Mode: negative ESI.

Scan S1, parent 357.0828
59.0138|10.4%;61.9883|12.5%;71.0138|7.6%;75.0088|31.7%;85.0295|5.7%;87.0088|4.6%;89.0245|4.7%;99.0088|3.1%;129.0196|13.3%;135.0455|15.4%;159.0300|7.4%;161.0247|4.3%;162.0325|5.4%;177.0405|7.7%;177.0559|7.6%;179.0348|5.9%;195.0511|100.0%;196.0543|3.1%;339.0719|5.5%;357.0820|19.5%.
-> Ion formula C15H17O10-; adduct and structure open. Collision energy 27.5.
Assigned peaks: m/z 59.0138 C2H3O2-; m/z 71.0138 C3H3O2-; m/z 75.0088 C2H3O3-; m/z 85.0295 C4H5O2-; m/z 87.0088 C3H3O3-; m/z 89.0245 C3H5O3-; m/z 129.0196 C5H5O4-; m/z 135.0455 C8H7O2-; m/z 159.0300 C6H7O5-; m/z 161.0247 C9H5O3-; m/z 177.0405 C6H9O6-; m/z 177.0559 C10H9O3-; m/z 179.0348 C9H7O4-; m/z 195.0511 C6H11O7-; m/z 339.0719 C15H15O9- loss of H2O; m/z 357.0820 C15H17O10- (precursor)

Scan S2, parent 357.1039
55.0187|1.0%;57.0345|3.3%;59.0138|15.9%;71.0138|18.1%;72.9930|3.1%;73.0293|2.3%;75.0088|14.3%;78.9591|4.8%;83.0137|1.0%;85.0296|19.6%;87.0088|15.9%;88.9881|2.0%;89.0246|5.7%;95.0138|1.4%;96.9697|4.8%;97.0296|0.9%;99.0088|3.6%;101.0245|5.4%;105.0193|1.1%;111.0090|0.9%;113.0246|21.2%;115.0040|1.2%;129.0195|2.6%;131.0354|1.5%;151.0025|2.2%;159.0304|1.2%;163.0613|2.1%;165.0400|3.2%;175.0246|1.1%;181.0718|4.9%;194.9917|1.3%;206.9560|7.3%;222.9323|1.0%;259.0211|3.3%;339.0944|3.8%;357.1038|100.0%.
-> Likely formula C12H22O12 ([M-H]-, ion C12H21O12-). Collision energy 27.5.
Assigned peaks: m/z 55.0187 C3H3O-; m/z 57.0345 C3H5O-; m/z 59.0138 C2H3O2-; m/z 71.0138 C3H3O2-; m/z 72.9930 C2HO3-; m/z 73.0293 C3H5O2-; m/z 75.0088 C2H3O3-; m/z 83.0137 C4H3O2-; m/z 85.0296 C4H5O2-; m/z 87.0088 C3H3O3-; m/z 88.9881 C2HO4-; m/z 89.0246 C3H5O3-; m/z 95.0138 C5H3O2-; m/z 97.0296 C5H5O2-; m/z 99.0088 C4H3O3-; m/z 101.0245 C4H5O3-; m/z 105.0193 C3H5O4-; m/z 111.0090 C5H3O3-; m/z 113.0246 C5H5O3-; m/z 115.0040 C4H3O4-; m/z 129.0195 C5H5O4-; m/z 131.0354 C5H7O4-; m/z 159.0304 C6H7O5-; m/z 163.0613 C6H11O5-; m/z 165.0400 C5H9O6-; m/z 175.0246 C6H7O6-; m/z 181.0718 C6H13O6-; m/z 339.0944 C12H19O11- loss of H2O; m/z 357.1038 C12H21O12- (precursor)

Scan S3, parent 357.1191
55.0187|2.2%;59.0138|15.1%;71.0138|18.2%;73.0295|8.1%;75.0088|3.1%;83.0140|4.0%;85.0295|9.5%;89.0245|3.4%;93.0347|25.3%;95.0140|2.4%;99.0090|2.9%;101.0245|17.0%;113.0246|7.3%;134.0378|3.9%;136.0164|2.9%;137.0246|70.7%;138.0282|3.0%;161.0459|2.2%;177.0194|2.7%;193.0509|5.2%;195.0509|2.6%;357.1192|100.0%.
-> Likely formula C16H22O9 ([M-H]-, ion C16H21O9-). Collision energy 27.5.
Assigned peaks: m/z 59.0138 C2H3O2-; m/z 71.0138 C3H3O2-; m/z 73.0295 C3H5O2-; m/z 75.0088 C2H3O3-; m/z 83.0140 C4H3O2-; m/z 85.0295 C4H5O2-; m/z 89.0245 C3H5O3-; m/z 93.0347 C6H5O-; m/z 99.0090 C4H3O3-; m/z 101.0245 C4H5O3-; m/z 113.0246 C5H5O3-; m/z 137.0246 C7H5O3-; m/z 193.0509 C10H9O4-; m/z 357.1192 C16H21O9- (precursor)

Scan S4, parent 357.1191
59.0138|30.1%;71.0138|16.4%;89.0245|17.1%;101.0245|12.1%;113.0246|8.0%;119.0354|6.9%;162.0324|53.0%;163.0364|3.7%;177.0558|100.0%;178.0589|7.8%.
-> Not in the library, but it fragments like Hydroxytyrosol 1-O-glucoside (OCC1OC(OCCc2ccc(O)c(O)c2)C(O)C(O)C1O) offset by +42.0106 = +C2H2O. Ion C16H21O9-, neutral C16H22O9. The formula is firmer than the structure. Collision energy 27.5.
Assigned peaks: m/z 59.0138 C2H3O2-; m/z 71.0138 C3H3O2-; m/z 89.0245 C3H5O3-; m/z 101.0245 C4H5O3-; m/z 113.0246 C5H5O3-; m/z 119.0354 C4H7O4-; m/z 177.0558 C10H9O3-

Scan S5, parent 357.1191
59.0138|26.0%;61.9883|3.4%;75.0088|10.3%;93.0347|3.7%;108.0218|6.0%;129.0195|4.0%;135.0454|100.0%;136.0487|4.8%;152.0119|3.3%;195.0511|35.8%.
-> Likely formula C16H22O9 ([M-H]-, ion C16H21O9-). Collision energy 27.5.
Assigned peaks: m/z 59.0138 C2H3O2-; m/z 75.0088 C2H3O3-; m/z 129.0195 C5H5O4-; m/z 135.0454 C8H7O2-; m/z 195.0511 C6H11O7-

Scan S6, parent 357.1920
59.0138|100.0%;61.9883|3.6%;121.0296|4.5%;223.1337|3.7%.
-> Ion formula C18H29O7-; adduct and structure open. Collision energy 27.5.
Assigned peaks: m/z 59.0138 C2H3O2-; m/z 121.0296 C7H5O2-

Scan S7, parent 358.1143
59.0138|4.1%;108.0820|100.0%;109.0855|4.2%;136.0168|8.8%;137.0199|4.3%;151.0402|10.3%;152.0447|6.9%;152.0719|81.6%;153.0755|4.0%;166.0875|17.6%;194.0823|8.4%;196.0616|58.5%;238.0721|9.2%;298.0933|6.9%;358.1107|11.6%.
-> Likely formula C15H21NO9 ([M-H]-, ion C15H20NO9-). Collision energy 27.5.
Assigned peaks: m/z 59.0138 C2H3O2-; m/z 108.0820 C7H10N-; m/z 151.0402 C8H7O3-; m/z 152.0719 C8H10NO2-; m/z 166.0875 C9H12NO2-; m/z 194.0823 C10H12NO3-; m/z 196.0616 C9H10NO4-; m/z 238.0721 C11H12NO5-; m/z 298.0933 C13H16NO7- loss of C2H4O2; m/z 358.1107 C15H20NO9- (precursor)

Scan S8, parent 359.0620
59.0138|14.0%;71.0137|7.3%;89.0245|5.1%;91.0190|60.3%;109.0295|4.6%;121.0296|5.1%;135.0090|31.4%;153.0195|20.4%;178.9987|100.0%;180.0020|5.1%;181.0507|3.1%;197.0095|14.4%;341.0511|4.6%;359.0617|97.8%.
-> Likely formula C14H16O11 ([M-H]-, ion C14H15O11-). Collision energy 27.5.
Assigned peaks: m/z 59.0138 C2H3O2-; m/z 71.0137 C3H3O2-; m/z 89.0245 C3H5O3-; m/z 109.0295 C6H5O2-; m/z 121.0296 C7H5O2-; m/z 153.0195 C7H5O4-; m/z 197.0095 C8H5O6-; m/z 341.0511 C14H13O10- loss of H2O; m/z 359.0617 C14H15O11- (precursor)

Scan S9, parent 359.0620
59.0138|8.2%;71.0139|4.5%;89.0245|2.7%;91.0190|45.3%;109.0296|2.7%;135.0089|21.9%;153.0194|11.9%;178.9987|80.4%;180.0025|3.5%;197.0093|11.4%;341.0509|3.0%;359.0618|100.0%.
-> Likely formula C14H16O11 ([M-H]-, ion C14H15O11-). Collision energy 27.5.
Assigned peaks: m/z 59.0138 C2H3O2-; m/z 71.0139 C3H3O2-; m/z 153.0194 C7H5O4-; m/z 197.0093 C8H5O6-; m/z 359.0618 C14H15O11- (precursor)

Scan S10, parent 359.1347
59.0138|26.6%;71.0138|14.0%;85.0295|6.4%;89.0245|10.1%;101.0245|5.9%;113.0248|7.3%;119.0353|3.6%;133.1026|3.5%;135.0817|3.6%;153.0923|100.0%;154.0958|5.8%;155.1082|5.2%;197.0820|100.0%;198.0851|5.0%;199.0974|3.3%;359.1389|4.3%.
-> Likely formula C16H24O9 ([M-H]-, ion C16H23O9-). Collision energy 27.5.
Assigned peaks: m/z 59.0138 C2H3O2-; m/z 71.0138 C3H3O2-; m/z 85.0295 C4H5O2-; m/z 89.0245 C3H5O3-; m/z 101.0245 C4H5O3-; m/z 113.0248 C5H5O3-; m/z 153.0923 C9H13O2-; m/z 155.1082 C9H15O2-; m/z 197.0820 C10H13O4-; m/z 359.1389 C16H23O9- (precursor)

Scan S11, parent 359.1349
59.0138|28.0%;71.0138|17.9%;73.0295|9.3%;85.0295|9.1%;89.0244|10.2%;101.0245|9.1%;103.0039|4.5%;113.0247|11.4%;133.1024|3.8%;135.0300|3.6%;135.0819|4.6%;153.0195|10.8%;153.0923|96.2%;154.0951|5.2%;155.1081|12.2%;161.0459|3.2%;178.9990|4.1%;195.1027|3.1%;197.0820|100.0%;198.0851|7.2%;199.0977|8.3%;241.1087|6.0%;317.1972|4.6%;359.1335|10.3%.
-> Likely formula C16H24O9 ([M-H]-, ion C16H23O9-). Collision energy 27.5.
Assigned peaks: m/z 59.0138 C2H3O2-; m/z 71.0138 C3H3O2-; m/z 73.0295 C3H5O2-; m/z 85.0295 C4H5O2-; m/z 89.0244 C3H5O3-; m/z 101.0245 C4H5O3-; m/z 103.0039 C3H3O4-; m/z 113.0247 C5H5O3-; m/z 135.0819 C9H11O-; m/z 153.0195 C7H5O4-; m/z 153.0923 C9H13O2-; m/z 155.1081 C9H15O2-; m/z 197.0820 C10H13O4-; m/z 199.0977 C10H15O4-; m/z 241.1087 C12H17O5-; m/z 359.1335 C16H23O9- (precursor)

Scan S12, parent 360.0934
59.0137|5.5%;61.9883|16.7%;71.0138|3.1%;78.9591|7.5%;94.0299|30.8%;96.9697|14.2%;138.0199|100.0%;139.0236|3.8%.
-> Ion formula C14H18NO10-; adduct and structure open. Collision energy 27.5.
Assigned peaks: m/z 59.0137 C2H3O2-; m/z 94.0299 C5H4NO-; m/z 138.0199 C6H4NO3-

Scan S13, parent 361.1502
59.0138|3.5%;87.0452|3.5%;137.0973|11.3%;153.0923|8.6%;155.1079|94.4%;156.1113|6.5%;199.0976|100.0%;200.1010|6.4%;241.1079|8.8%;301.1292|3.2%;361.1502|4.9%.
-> Likely formula C16H26O9 ([M-H]-, ion C16H25O9-). Collision energy 27.5.
Assigned peaks: m/z 137.0973 C9H13O-; m/z 153.0923 C9H13O2-; m/z 155.1079 C9H15O2-; m/z 199.0976 C10H15O4-; m/z 241.1079 C12H17O5-; m/z 361.1502 C16H25O9- (precursor)
Possible structures for C16H26O9 [M-H]- (probability): CC(=CCCC(C)CC(=O)O)C(=O)OC1OC(CO)C(O)C(O)C1O (in silico) (7%); CC(CC=CCC(C)C(=O)OC1OC(CO)C(O)C(O)C1O)C(=O)O (in silico) (3%); not listed (90%)

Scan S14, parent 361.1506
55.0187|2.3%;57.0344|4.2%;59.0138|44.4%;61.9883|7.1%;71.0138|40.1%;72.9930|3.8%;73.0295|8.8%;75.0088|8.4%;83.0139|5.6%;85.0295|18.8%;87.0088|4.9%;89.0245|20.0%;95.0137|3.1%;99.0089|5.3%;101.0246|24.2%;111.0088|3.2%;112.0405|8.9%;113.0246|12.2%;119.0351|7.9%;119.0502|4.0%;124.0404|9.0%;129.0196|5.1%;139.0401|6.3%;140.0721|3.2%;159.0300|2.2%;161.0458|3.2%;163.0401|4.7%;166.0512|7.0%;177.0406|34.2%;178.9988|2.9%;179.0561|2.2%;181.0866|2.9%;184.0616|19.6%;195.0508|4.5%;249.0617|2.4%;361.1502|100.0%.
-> Ion formula C16H25O9-; adduct and structure open. Collision energy 27.5.
Assigned peaks: m/z 55.0187 C3H3O-; m/z 57.0344 C3H5O-; m/z 59.0138 C2H3O2-; m/z 71.0138 C3H3O2-; m/z 72.9930 C2HO3-; m/z 73.0295 C3H5O2-; m/z 75.0088 C2H3O3-; m/z 83.0139 C4H3O2-; m/z 85.0295 C4H5O2-; m/z 87.0088 C3H3O3-; m/z 89.0245 C3H5O3-; m/z 95.0137 C5H3O2-; m/z 99.0089 C4H3O3-; m/z 101.0246 C4H5O3-; m/z 111.0088 C5H3O3-; m/z 113.0246 C5H5O3-; m/z 119.0351 C4H7O4-; m/z 119.0502 C8H7O-; m/z 129.0196 C5H5O4-; m/z 139.0401 C7H7O3-; m/z 159.0300 C6H7O5-; m/z 161.0458 C6H9O5-; m/z 163.0401 C9H7O3-; m/z 177.0406 C6H9O6-; m/z 179.0561 C6H11O6-; m/z 181.0866 C10H13O3-; m/z 195.0508 C6H11O7-; m/z 249.0617 C9H13O8-; m/z 361.1502 C16H25O9- (precursor)

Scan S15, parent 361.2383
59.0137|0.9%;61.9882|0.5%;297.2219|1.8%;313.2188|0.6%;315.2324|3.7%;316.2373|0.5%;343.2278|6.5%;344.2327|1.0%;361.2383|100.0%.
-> Ion formula C22H33O4-; adduct and structure open. Collision energy 27.5.
Assigned peaks: m/z 59.0137 C2H3O2-; m/z 297.2219 C21H29O- loss of CH2O2 + H2O; m/z 313.2188 C21H29O2- loss of CH4O2; m/z 315.2324 C21H31O2- loss of CH2O2; m/z 343.2278 C22H31O3- loss of H2O; m/z 361.2383 C22H33O4- (precursor)

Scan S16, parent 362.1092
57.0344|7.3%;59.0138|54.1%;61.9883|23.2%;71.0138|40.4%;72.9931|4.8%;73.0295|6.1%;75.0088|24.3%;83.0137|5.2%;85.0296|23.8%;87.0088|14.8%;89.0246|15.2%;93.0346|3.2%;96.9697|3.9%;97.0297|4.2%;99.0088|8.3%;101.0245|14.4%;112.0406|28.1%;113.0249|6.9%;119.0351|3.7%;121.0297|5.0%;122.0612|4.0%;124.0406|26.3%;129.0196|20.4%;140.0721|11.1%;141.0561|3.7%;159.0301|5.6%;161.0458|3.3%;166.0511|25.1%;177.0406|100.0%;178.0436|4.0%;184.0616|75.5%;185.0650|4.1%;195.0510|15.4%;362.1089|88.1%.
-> Ion formula probably C14H20NO10-. Collision energy 27.5.
Assigned peaks: m/z 57.0344 C3H5O-; m/z 59.0138 C2H3O2-; m/z 71.0138 C3H3O2-; m/z 72.9931 C2HO3-; m/z 73.0295 C3H5O2-; m/z 75.0088 C2H3O3-; m/z 83.0137 C4H3O2-; m/z 85.0296 C4H5O2-; m/z 87.0088 C3H3O3-; m/z 89.0246 C3H5O3-; m/z 97.0297 C5H5O2-; m/z 99.0088 C4H3O3-; m/z 101.0245 C4H5O3-; m/z 112.0406 C5H6NO2-; m/z 113.0249 C5H5O3-; m/z 121.0297 C7H5O2-; m/z 122.0612 C7H8NO-; m/z 124.0406 C6H6NO2-; m/z 129.0196 C5H5O4-; m/z 140.0721 C7H10NO2-; m/z 159.0301 C6H7O5-; m/z 166.0511 C8H8NO3-; m/z 177.0406 C6H9O6-; m/z 184.0616 C8H10NO4-; m/z 195.0510 C6H11O7-; m/z 362.1089 C14H20NO10- (precursor)

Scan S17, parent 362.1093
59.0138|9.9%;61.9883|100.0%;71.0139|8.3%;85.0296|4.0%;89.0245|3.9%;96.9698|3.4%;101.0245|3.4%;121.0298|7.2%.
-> The ion is best explained as C14H20NO10-. Collision energy 27.5.
Assigned peaks: m/z 59.0138 C2H3O2-; m/z 71.0139 C3H3O2-; m/z 85.0296 C4H5O2-; m/z 121.0298 C7H5O2-

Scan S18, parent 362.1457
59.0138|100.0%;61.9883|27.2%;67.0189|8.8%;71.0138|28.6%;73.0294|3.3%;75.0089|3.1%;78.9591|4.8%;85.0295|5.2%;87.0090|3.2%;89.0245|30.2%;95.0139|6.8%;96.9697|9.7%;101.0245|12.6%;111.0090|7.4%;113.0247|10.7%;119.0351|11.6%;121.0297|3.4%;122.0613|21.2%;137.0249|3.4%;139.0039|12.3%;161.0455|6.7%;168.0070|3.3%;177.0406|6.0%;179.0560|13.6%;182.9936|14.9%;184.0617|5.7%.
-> Ion formula C15H24NO9-; adduct and structure open. Collision energy 27.5.
Assigned peaks: m/z 59.0138 C2H3O2-; m/z 67.0189 C4H3O-; m/z 71.0138 C3H3O2-; m/z 85.0295 C4H5O2-; m/z 89.0245 C3H5O3-; m/z 95.0139 C5H3O2-; m/z 101.0245 C4H5O3-; m/z 111.0090 C5H3O3-; m/z 113.0247 C5H5O3-; m/z 119.0351 C4H7O4-; m/z 122.0613 C7H8NO-; m/z 161.0455 C6H9O5-; m/z 177.0406 C6H9O6-; m/z 179.0560 C6H11O6-; m/z 184.0617 C8H10NO4-
